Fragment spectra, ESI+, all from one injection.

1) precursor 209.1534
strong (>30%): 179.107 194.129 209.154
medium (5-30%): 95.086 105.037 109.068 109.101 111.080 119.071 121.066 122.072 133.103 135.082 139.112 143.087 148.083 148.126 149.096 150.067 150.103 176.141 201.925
The ion is C13H21O2+. RT = 303 s.
Peaks:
- 95.086: C7H11+
- 109.101: C8H13+
- 111.080: C7H11O+ loss of C6H10O
- 121.066: C8H9O+ loss of C5H12O
- 133.103: C10H13+ loss of C3H8O2
- 139.112: C9H15O+ loss of C4H6O
- 143.087: C11H11+ loss of C2H10O2
- 149.096: C10H13O+ loss of C3H8O
- 179.107: C11H15O2+ loss of C2H6
- 209.154: C13H21O2+ (precursor)
Ranked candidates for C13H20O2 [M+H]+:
- CC1CC=C2C(C)(C)CC(=O)CC2(C)O1: 0.07
- 2,6-ditert-butylpyran-4-one, CC(C)(C)c1cc(=O)cc(C(C)(C)C)o1: 0.05
- other: 0.88

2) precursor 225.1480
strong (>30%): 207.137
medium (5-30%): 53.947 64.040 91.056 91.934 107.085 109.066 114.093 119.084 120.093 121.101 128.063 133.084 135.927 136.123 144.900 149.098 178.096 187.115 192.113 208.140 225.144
The ion is C13H21O3+. RT = 327 s.
Peaks:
- 91.056: C7H7+
- 107.085: C8H11+
- 109.066: C7H9O+
- 119.084: C9H11+
- 121.101: C9H13+
- 207.137: C13H19O2+ loss of H2O

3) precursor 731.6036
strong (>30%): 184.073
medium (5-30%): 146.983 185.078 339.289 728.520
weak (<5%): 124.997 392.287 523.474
The ion is C41H84N2O6P+. RT = 713 s.
Peaks:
- 124.997: C4HN2O3+
- 146.983: C4H4O4P+
- 184.073: C5H15NO4P+
- 339.289: C21H39O3+

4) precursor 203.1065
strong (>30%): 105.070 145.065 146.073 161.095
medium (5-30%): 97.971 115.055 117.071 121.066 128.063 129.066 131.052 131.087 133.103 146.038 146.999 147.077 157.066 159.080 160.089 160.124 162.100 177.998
Best ion formula, uncertain: C13H15O2+. RT = 393 s.
Peaks:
- 105.070: C8H9+ loss of C5H6O2
- 115.055: C9H7+ loss of C4H8O2
- 117.071: C9H9+ loss of C4H6O2
- 121.066: C8H9O+ loss of C5H6O
- 145.065: C10H9O+ loss of C3H6O
- 157.066: C11H9O+ loss of C2H6O
- 159.080: C11H11O+ loss of C2H4O
- 161.095: C11H13O+ loss of C2H2O

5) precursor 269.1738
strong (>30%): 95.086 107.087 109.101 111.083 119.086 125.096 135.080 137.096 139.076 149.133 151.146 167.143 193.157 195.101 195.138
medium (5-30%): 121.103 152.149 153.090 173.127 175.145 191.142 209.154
The ion is C15H25O4+. RT = 303 s.
Peaks:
- 95.086: C7H11+
- 107.087: C8H11+
- 109.101: C8H13+
- 119.086: C9H11+
- 121.103: C9H13+
- 125.096: C8H13O+
- 135.080: C9H11O+
- 137.096: C9H13O+
- 139.076: C8H11O2+
- 149.133: C11H17+
- 153.090: C9H13O2+
- 167.143: C11H19O+
- 191.142: C13H19O+ loss of C2H6O3
- 193.157: C13H21O+ loss of C2H4O3
- 195.101: C11H15O3+ loss of C4H10O
- 195.138: C12H19O2+ loss of C3H6O2
- 209.154: C13H21O2+ loss of C2H4O2

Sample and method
Species: Homo sapiens
Acquired on: maXis
Method: organic extract, maXis
Material: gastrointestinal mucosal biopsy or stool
Dataset: Human dataset
MassIVE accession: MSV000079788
